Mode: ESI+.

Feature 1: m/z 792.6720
- 67.0542(33) C5H7+
- 69.0699(15) C5H9+
- 81.0697(18) C6H9+
- 83.0853(13) C6H11+
- 95.0853(22) C7H11+
- 109.1010(52) C8H13+
- 173.1170(18) C9H17O3+
- 493.3875(100) C30H53O5+
- 494.3913(21)
- 603.5323(27) C39H71O4+
-> Best ion formula, uncertain: C48H90NO7+. RT 10.0 min.

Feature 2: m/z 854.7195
- 67.0542(67) C5H7+
- 69.0699(14) C5H9+
- 81.0698(100) C6H9+
- 83.0853(14) C6H11+
- 95.0854(91) C7H11+
- 109.1010(62) C8H13+
- 121.1008(15) C9H13+
- 123.1166(50) C9H15+
- 137.1322(22) C10H17+
- 279.2314(80) C18H31O2+
-> Formula only (level 4): C54H92O6, [M+NH4]+. RT 9.9 min.

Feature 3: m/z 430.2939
- 161.1321(10) C12H17+
- 170.1172(30) C9H16NO2+ (piece *c1c(O)c(C(C)CC)n(C)c1O)
- 182.1173(27) C10H16NO2+
- 214.1069(100) C10H16NO4+
- 340.2261(12) C22H30NO2+ (loss of C4H10O2)
- 358.2368(13) C22H32NO3+ (piece *C1C=CC2CC(C)CC(C)C2C1C(=O)c1c(O)c(C(C)CC)n(C)c1O)
- 394.2729(17) C26H36NO2+ (loss of 2 H2O)
- 412.2835(87) C26H38NO3+ (loss of H2O)
- 413.2870(16)
- 430.2940(13) C26H40NO4+ (precursor)
-> C26H39NO4, [M+H]+, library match (level 2). SMILES CCC(C)c1c(O)c(C(=O)C2C3C(C)CC(C)CC3C=CC2C2(C)OC2C)c(O)n1C. RT 9.6 min.

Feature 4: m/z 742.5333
- 67.0542(23) C5H7+
- 69.0699(16) C5H9+
- 81.0698(30) C6H9+
- 83.0853(16) C6H11+
- 95.0854(31) C7H11+
- 109.1010(17) C8H13+
- 262.2524(18) C18H32N+
- 306.2784(17) C20H36NO+
- 601.5176(100) C39H69O4+
- 602.5201(22)
-> [M+H]+ of PE 36:3, C41H76NO8P (rule-based lipid annotation). RT 9.9 min.

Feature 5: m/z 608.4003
- 58.0653(20) C3H8N+
- 100.1118(21) C6H14N+
- 114.0547(51) C5H8NO2+
- 157.0968(42) C7H13N2O2+
- 194.1171(100) C11H16NO2+
- 213.1593(16) C11H21N2O2+
- 271.1646(15) C13H23N2O4+
- 453.3058(76) C23H41N4O5+
- 481.3006(76) C24H41N4O6+
- 608.4003(47) C31H54N5O7+ (precursor)
-> C31H54N5O7+; most likely C31H53N5O7 as [M+H]+. No structure assigned. Likely class: Peptidomimetics. Confidence 1.00. RT 9.9 min.
Possible structures for C31H53N5O7 [M+H]+ (probability): CCC(C)C1NC(=O)C2CCCN2C(=O)C(C(C)CC)OC(=O)CCNC(=O)C(C)N(C)C(=O)C(C(C)CC)N(C)C1=O (0.07) | CCC(C)C1N=C(O)C2CCCN2C(=O)C(CC(C)C)OC(=O)CCN=C(O)C(C)N(C)C(=O)C(C(C)CC)N(C)C1=O (0.06) | none of these (0.87)

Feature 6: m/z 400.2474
- 73.0283(17) C3H5O2+
- 81.0696(18) C6H9+
- 105.0696(22) C8H9+
- 109.1009(16) C8H13+
- 145.1010(25) C11H13+
- 159.1167(16) C12H15+
- 196.0970(31) C10H14NO3+
- 200.0914(25) C9H14NO4+
- 201.1633(100) C15H21+
- 382.2318(23)
-> C24H34NO4+; most likely C24H33NO4 as [M+H]+. No structure assigned. Confidence 0.87. RT 10.0 min.
Possible structures for C24H33NO4 [M+H]+ (probability): CC=CC=CC1C=CC2CC(C)CCC2C1(C)C(=O)C1C(=O)NC(C(C)O)C1=O (0.30) | CC=CC=CC1C=CC2CC(C)CCC2C1(C)C(O)=C1C(=O)C(CO)N(C)C1=O (0.20) | none of these (0.50)

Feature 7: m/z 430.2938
- 161.1321(10) C12H17+
- 170.1172(31) C9H16NO2+ (piece *c1c(O)c(C(C)CC)n(C)c1O)
- 182.1172(28) C10H16NO2+
- 214.1069(100) C10H16NO4+
- 340.2261(11) C22H30NO2+ (loss of C4H10O2)
- 358.2366(11) C22H32NO3+ (piece *C1C=CC2CC(C)CC(C)C2C1C(=O)c1c(O)c(C(C)CC)n(C)c1O)
- 394.2730(17) C26H36NO2+ (loss of 2 H2O)
- 412.2835(81) C26H38NO3+ (loss of H2O)
- 413.2868(17)
- 430.2941(12) C26H40NO4+ (precursor)
-> C26H39NO4, [M+H]+, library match (level 2). SMILES C1(C)(C2C=CC3CC(C)CC(C)C3C2C(=O)c2c(O)c(C(C)CC)n(C)c2O)OC1C. RT 9.8 min.

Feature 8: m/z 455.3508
- 57.0701(19) C4H9+
- 69.0698(45) C5H9+
- 83.0854(20) C6H11+
- 85.0646(24) C5H9O+
- 111.0438(39) C6H7O2+
- 113.0595(47) C6H9O2+
- 244.2630(45)
- 405.3126(20)
- 423.3245(100) C29H43O2+ (loss of CH4O)
- 424.3279(16)
-> The ion is C30H47O3+. Confidence 0.96. RT 9.8 min.

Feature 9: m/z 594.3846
- 58.0653(24) C3H8N+
- 81.0698(17) C6H9+
- 114.0548(64) C5H8NO2+
- 157.0969(31) C7H13N2O2+
- 194.1172(100) C11H16NO2+
- 439.2905(33) C22H39N4O5+
- 453.3060(59) C23H41N4O5+
- 467.2840(27) C23H39N4O6+
- 481.3003(54) C24H41N4O6+
- 594.3844(69) C30H52N5O7+ (precursor)
-> C30H52N5O7+; most likely C30H51N5O7 as [M+H]+. No structure assigned. Likely class: Peptidomimetics. Confidence 0.96. RT 10.0 min.
Possible structures for C30H51N5O7 [M+H]+ (probability): Destruxin B, CCC(C)C1N=C(O)C2CCCN2C(=O)C(CC(C)C)OC(=O)CCN=C(O)C(C)N(C)C(=O)C(C(C)C)N(C)C1=O (0.30) | Bursaphelocide-B, CCC(C)C1N=C(O)C2CCCN2C(=O)C(C(C)CC)OC(=O)CCN=C(O)C(C)N(C)C(=O)C(C(C)C)N(C)C1=O (0.05) | CCC(C)C1OC(=O)CCNC(=O)C(C)N(C)C(=O)C(C(C)C)N(C)C(=O)C(CC(C)C)NC(=O)C2CCCN2C1=O (0.03) | none of these (0.62)

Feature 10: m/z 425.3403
- 57.0701(11) C4H9+
- 69.0699(65) C5H9+
- 81.0698(8) C6H9+
- 83.0854(15) C6H11+
- 85.0647(71) C5H9O+
- 113.0595(37) C6H9O2+
- 173.0957(19) C12H13O+
- 187.1114(8) C13H15O+
- 301.2155(34) C20H29O2+
- 425.3415(100) C29H45O2+ (precursor)
-> C29H45O2+; most likely C29H44O2 as [M+H]+. No structure assigned. Likely class: Steroids and steroid derivatives. Confidence 0.81. RT 10.0 min.

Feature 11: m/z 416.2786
- 58.0653(24)
- 119.0853(18) C9H11+
- 156.1016(27) C8H14NO2+
- 168.1016(25) C9H14NO2+
- 200.0914(84) C9H14NO4+
- 214.1068(18) C10H16NO4+
- 380.2579(20) C25H34NO2+ (loss of 2 H2O)
- 398.2678(100) C25H36NO3+ (loss of H2O)
- 399.2714(18)
- 416.2784(15) C25H38NO4+ (precursor)
-> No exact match. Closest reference: a known compound, CCC(C)c1c(O)c(C(=O)C2C3C(C)CC(C)CC3C=CC2C2(C)OC2C)c(O)n1C ([M+H]+ 430.2952), shifted by -14.0157 (-CH2). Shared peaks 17, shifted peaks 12. Ion C25H38NO4+, neutral C25H37NO4. The formula is firmer than the structure. RT 9.7 min.

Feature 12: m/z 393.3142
- 57.0701(4) C4H9+
- 69.0699(23) C5H9+
- 83.0854(6) C6H11+
- 109.1011(4) C8H13+
- 173.0959(5) C12H13O+
- 253.1582(4) C18H21O+
- 267.1738(5) C19H23O+
- 268.1817(49) C19H24O+•
- 269.1867(9)
- 393.3144(100) C28H41O+ (precursor)
-> The ion is C28H41O+. Confidence 0.95. RT 10.0 min.

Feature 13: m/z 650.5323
- 67.0542(58) C5H7+
- 69.0699(35) C5H9+
- 81.0698(100) C6H9+
- 95.0854(91) C7H11+
- 109.1009(40) C8H13+
- 261.2216(35) C18H29O+
- 279.2311(52) C18H31O2+
- 335.2576(59) C21H35O3+
- 337.2728(93) C21H37O3+
- 615.4960(61) C39H67O5+ (loss of H2O + NH3)
-> The ion is C39H72NO6+. Likely class: Glycerolipids. Confidence 0.97. RT 9.9 min.

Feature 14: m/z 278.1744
- 67.0542(6) C5H7+
- 81.0698(9) C6H9+
- 93.0697(6) C7H9+
- 95.0853(8) C7H11+
- 107.0854(4) C8H11+
- 109.1010(4) C8H13+
- 135.1166(4) C10H15+
- 140.0339(14) C6H6NO3+
- 154.0496(5) C7H8NO3+
- 278.1745(100) C16H24NO3+ (precursor)
-> C16H24NO3+; most likely C16H23NO3 as [M+H]+. No structure assigned. Confidence 0.98. RT 9.7 min.
Possible structures for C16H23NO3 [M+H]+ (probability): Cordypyridone B, C=CC1(C)CC(C)CC(C)C1c1c(O)ccn(O)c1=O (0.18) | CC1CC(C)C2c3c(ccn(O)c3=O)OC(C)C2(C)C1 (0.08) | Asperpyridone A, COn1ccc2c(c1=O)C1C(C)CC(C)CC1C(C)O2 (0.04) | Hypocrellutin A, CC1CC(C)C2c3c(ccn(O)c3=O)OC(C)(C1)C2C (0.04) | Methyl pyridoxatin, C=CC1CC(C)CC(C)C1c1c(O)ccn(OC)c1=O (0.03) | none of these (0.63)

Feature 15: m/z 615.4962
- 67.0542(13) C5H7+
- 69.0698(11) C5H9+
- 81.0697(22) C6H9+
- 93.0697(11) C7H9+
- 95.0853(19) C7H11+
- 109.1010(12) C8H13+
- 121.1010(10) C9H13+
- 133.1009(12) C10H13+
- 597.4845(10) C39H65O4+ (loss of H2O)
- 615.4961(100) C39H67O5+ (precursor)
-> The ion is C39H67O5+. Likely class: Glycerolipids. Confidence 0.99. RT 9.9 min.

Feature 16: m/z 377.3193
- 57.0701(21) C4H9+
- 69.0699(100) C5H9+
- 81.0698(16) C6H9+
- 83.0854(29) C6H11+
- 125.1323(13) C9H17+
- 251.1790(21) C19H23+
- 252.1860(14) C19H24+•
- 253.1944(15) C19H25+
- 293.2258(10) C22H29+ (loss of C6H12)
- 377.3194(57) C28H41+ (precursor)
-> The ion is C28H41+. Likely class: Steroids and steroid derivatives. Confidence 1.00. RT 10.0 min.

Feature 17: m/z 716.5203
- 57.0701(17) C4H9+
- 67.0542(18) C5H7+
- 71.0854(14) C5H11+
- 81.0697(25) C6H9+
- 83.0854(10) C6H11+
- 85.1010(10) C6H13+
- 95.0853(26) C7H11+
- 109.1010(15) C8H13+
- 575.5016(100) C37H67O4+
- 576.5049(28)
-> PE 34:2, C39H74NO8P, [M+H]+; phosphatidylethanolamine by its class-specific fragments. RT 9.7 min.

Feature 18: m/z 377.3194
- 57.0701(20) C4H9+
- 69.0698(100) C5H9+
- 81.0697(16) C6H9+
- 83.0853(28) C6H11+
- 125.1322(12) C9H17+
- 157.1008(29) C12H13+
- 159.1165(18) C12H15+
- 251.1788(30) C19H23+
- 252.1854(15)
- 377.3192(60) C28H41+ (precursor)
-> The ion is C28H41+. Likely class: Steroids and steroid derivatives. Confidence 1.00. RT 9.8 min.

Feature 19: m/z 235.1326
- 147.1165(9) C11H15+ (loss of C3H4O3)
- 157.1006(13) C12H13+ (loss of C2H6O3)
- 159.1166(12) C12H15+ (loss of C2H4O3)
- 175.1115(12) C12H15O+ (loss of C2H4O2)
- 185.0958(12) C13H13O+ (loss of CH6O2)
- 189.1269(12) C13H17O+ (loss of CH2O2)
- 191.0700(13) C11H11O3+ (loss of C3H8)
- 191.1426(8) C13H19O+ (loss of CO2)
- 203.1064(11) C13H15O2+ (loss of CH4O)
- 235.1320(100) C14H19O3+ (precursor)
-> The ion is C14H19O3+. Likely class: Pyrans. Confidence 1.00. RT 10.1 min.

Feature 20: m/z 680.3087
- 119.0854(17) C9H11+
- 145.0967(46) C6H13N2O2+
- 412.1557(37)
- 438.1436(20)
- 465.1306(100) C25H17N6O4+
- 466.1342(17)
- 609.2598(97) C34H34FN6O4+ (loss of C2H5N3)
- 610.2651(24)
- 637.2901(30)
- 680.3036(45) C36H39FN9O4+ (precursor)
-> Level 4: C36H38FN9O4 | [M+H]+. RT 10.0 min.

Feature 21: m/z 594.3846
- 58.0653(22) C3H8N+
- 114.0548(62) C5H8NO2+
- 157.0969(29) C7H13N2O2+
- 194.1173(100) C11H16NO2+
- 277.2157(28) C18H29O2+
- 439.2901(27) C22H39N4O5+
- 453.3064(53) C23H41N4O5+
- 467.2859(23) C23H39N4O6+
- 481.3009(52) C24H41N4O6+
- 594.3851(59) C30H52N5O7+ (precursor)
-> C30H52N5O7+; most likely C30H51N5O7 as [M+H]+. No structure assigned. Likely class: Peptidomimetics. Confidence 0.96. RT 9.8 min.
Possible structures for C30H51N5O7 [M+H]+ (probability): Destruxin B, CCC(C)C1N=C(O)C2CCCN2C(=O)C(CC(C)C)OC(=O)CCN=C(O)C(C)N(C)C(=O)C(C(C)C)N(C)C1=O (0.30) | Bursaphelocide-B, CCC(C)C1N=C(O)C2CCCN2C(=O)C(C(C)CC)OC(=O)CCN=C(O)C(C)N(C)C(=O)C(C(C)C)N(C)C1=O (0.05) | CCC(C)C1OC(=O)CCNC(=O)C(C)N(C)C(=O)C(C(C)C)N(C)C(=O)C(CC(C)C)NC(=O)C2CCCN2C1=O (0.03) | none of these (0.62)

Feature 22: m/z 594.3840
- 58.0653(25) C3H8N+
- 86.0598(15) C4H8NO+
- 114.0548(65) C5H8NO2+
- 157.0969(34) C7H13N2O2+
- 194.1172(100) C11H16NO2+
- 439.2899(33) C22H39N4O5+
- 453.3059(56) C23H41N4O5+
- 467.2855(26) C23H39N4O6+
- 481.3001(52) C24H41N4O6+
- 594.3852(60) C30H52N5O7+ (precursor)
-> C30H52N5O7+; most likely C30H51N5O7 as [M+H]+. No structure assigned. Likely class: Peptidomimetics. Confidence 0.97. RT 9.6 min.
Possible structures for C30H51N5O7 [M+H]+ (probability): Destruxin B, CCC(C)C1N=C(O)C2CCCN2C(=O)C(CC(C)C)OC(=O)CCN=C(O)C(C)N(C)C(=O)C(C(C)C)N(C)C1=O (0.10) | Bursaphelocide-B, CCC(C)C1N=C(O)C2CCCN2C(=O)C(C(C)CC)OC(=O)CCN=C(O)C(C)N(C)C(=O)C(C(C)C)N(C)C1=O (0.05) | none of these (0.85)

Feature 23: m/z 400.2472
- 105.0697(22) C8H9+
- 107.0853(22) C8H11+
- 109.1010(14) C8H13+
- 145.1009(36) C11H13+
- 178.0859(15) C10H12NO2+
- 196.0965(37) C10H14NO3+
- 200.0914(22)
- 201.1633(100) C15H21+
- 382.2321(20)
- 400.2414(32)
-> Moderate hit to Altersetin, CC=CC=CC1C=CC2CC(C)CCC2C1(C)C(O)=C1C(=O)C(C(C)O)N=C1O; C24H33NO4 as [M+H]+. The formula is firmer than the structure. The spectrum does not separate it from CC=CC=CC1C=CC2CC(C)CCC2C1(C)C(=O)c1c(O)[nH]c(C(C)O)c1O. Class: Organoheterocyclic compounds / Pyrrolines. RT 9.7 min.

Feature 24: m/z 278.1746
- 59.0493(4) C3H7O+
- 67.0542(7) C5H7+
- 81.0698(10) C6H9+
- 93.0698(4) C7H9+
- 95.0854(10) C7H11+
- 109.1011(7) C8H13+
- 123.1168(4) C9H15+
- 140.0340(12) C6H6NO3+
- 154.0496(5) C7H8NO3+
- 278.1745(100) C16H24NO3+ (precursor)
-> C16H24NO3+; most likely C16H23NO3 as [M+H]+. No structure assigned. Confidence 0.98. RT 10.0 min.
Possible structures for C16H23NO3 [M+H]+ (probability): Cordypyridone B, C=CC1(C)CC(C)CC(C)C1c1c(O)ccn(O)c1=O (0.18) | CC1CC(C)C2c3c(ccn(O)c3=O)OC(C)C2(C)C1 (0.08) | Asperpyridone A, COn1ccc2c(c1=O)C1C(C)CC(C)CC1C(C)O2 (0.04) | Hypocrellutin A, CC1CC(C)C2c3c(ccn(O)c3=O)OC(C)(C1)C2C (0.04) | Methyl pyridoxatin, C=CC1CC(C)CC(C)C1c1c(O)ccn(OC)c1=O (0.03) | none of these (0.63)

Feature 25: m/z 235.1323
- 147.1165(8) C11H15+ (loss of C3H4O3)
- 157.1008(12) C12H13+ (loss of C2H6O3)
- 159.1165(15) C12H15+ (loss of C2H4O3)
- 175.1114(16) C12H15O+ (loss of C2H4O2)
- 185.0957(10) C13H13O+ (loss of CH6O2)
- 189.1270(11) C13H17O+ (loss of CH2O2)
- 191.0700(17) C11H11O3+ (loss of C3H8)
- 193.1219(8) C12H17O2+ (loss of C2H2O)
- 203.1063(10) C13H15O2+ (loss of CH4O)
- 235.1319(100) C14H19O3+ (precursor)
-> The ion is C14H19O3+. Likely class: Pyrans. Confidence 1.00. RT 9.7 min.

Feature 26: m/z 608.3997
- 58.0653(21) C3H8N+
- 100.1119(19) C6H14N+
- 114.0547(54) C5H8NO2+
- 157.0968(41) C7H13N2O2+
- 194.1172(100) C11H16NO2+
- 213.1593(18) C11H21N2O2+
- 271.1647(16) C13H23N2O4+
- 453.3060(77) C23H41N4O5+
- 481.3008(78) C24H41N4O6+
- 608.4005(54) C31H54N5O7+ (precursor)
-> C31H54N5O7+; most likely C31H53N5O7 as [M+H]+. No structure assigned. Likely class: Peptidomimetics. Confidence 1.00. RT 9.7 min.
Possible structures for C31H53N5O7 [M+H]+ (probability): CCC(C)C1NC(=O)C2CCCN2C(=O)C(C(C)CC)OC(=O)CCNC(=O)C(C)N(C)C(=O)C(C(C)CC)N(C)C1=O (0.07) | CCC(C)C1N=C(O)C2CCCN2C(=O)C(CC(C)C)OC(=O)CCN=C(O)C(C)N(C)C(=O)C(C(C)CC)N(C)C1=O (0.06) | none of these (0.87)

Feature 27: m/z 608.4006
- 58.0653(21) C3H8N+
- 100.1119(21) C6H14N+
- 114.0548(58) C5H8NO2+
- 157.0968(40) C7H13N2O2+
- 194.1173(100) C11H16NO2+
- 213.1593(18) C11H21N2O2+
- 271.1647(16) C13H23N2O4+
- 453.3062(85) C23H41N4O5+
- 481.3009(85) C24H41N4O6+
- 608.4002(57) C31H54N5O7+ (precursor)
-> C31H54N5O7+; most likely C31H53N5O7 as [M+H]+. No structure assigned. Likely class: Peptidomimetics. Confidence 1.00. RT 10.0 min.
Possible structures for C31H53N5O7 [M+H]+ (probability): CCC(C)C1NC(=O)C2CCCN2C(=O)C(C(C)CC)OC(=O)CCNC(=O)C(C)N(C)C(=O)C(C(C)CC)N(C)C1=O (0.07) | CCC(C)C1N=C(O)C2CCCN2C(=O)C(CC(C)C)OC(=O)CCN=C(O)C(C)N(C)C(=O)C(C(C)CC)N(C)C1=O (0.06) | none of these (0.87)

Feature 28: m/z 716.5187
- 57.0701(16) C4H9+
- 67.0542(18) C5H7+
- 71.0854(13) C5H11+
- 81.0698(27) C6H9+
- 83.0854(11) C6H11+
- 85.1010(10) C6H13+
- 95.0853(26) C7H11+
- 109.1010(17) C8H13+
- 575.5019(100) C37H67O4+
- 576.5051(28)
-> PE 34:2, C39H74NO8P, [M+H]+; phosphatidylethanolamine by its class-specific fragments. RT 9.9 min.

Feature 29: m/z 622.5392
- 69.0698(27) C5H9+
- 81.0698(23) C6H9+
- 95.0854(35) C7H11+
- 306.2783(27) C20H36NO+
- 514.4968(34) C35H64NO+
- 526.4973(100) C36H64NO+ (loss of C2H8O4)
- 527.5010(25)
- 544.5079(37) C36H66NO2+ (loss of C2H6O3)
- 586.5177(63) C38H68NO3+ (loss of 2 H2O)
- 604.5287(55) C38H70NO4+ (loss of H2O)
-> The ion is C38H72NO5+. Confidence 0.93. RT 9.8 min.

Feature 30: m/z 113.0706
- 54.0341(12) C3H4N+ (loss of C2H5NO)
- 69.0334(16) C4H5O+ (loss of CH4N2)
- 69.0699(3)
- 70.0651(6) C4H8N+ (loss of HNCO)
- 79.0541(4)
- 83.0602(100) C4H7N2+ (loss of CH2O)
- 84.0637(4)
- 95.0600(5) C5H7N2+ (loss of H2O)
- 96.0805(7)
- 113.0707(10) C5H9N2O+ (precursor)
-> C5H9N2O+; most likely C5H8N2O as [M+H]+. No structure assigned. Confidence 0.92. RT 9.9 min.
Possible structures for C5H8N2O [M+H]+ (probability): 2H-pyrimidin-1-ylmethanol, OCN1C=CC=NC1 (0.28) | none of these (0.72)

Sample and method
Species: Alternaria
Acquired on: Q Exactive
Time: 3 weeks
Material: fungal culture extract
Extract: ethyl acetate
Method: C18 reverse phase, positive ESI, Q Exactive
Title: Chemical and Genetic Fungal Diversity
Accession: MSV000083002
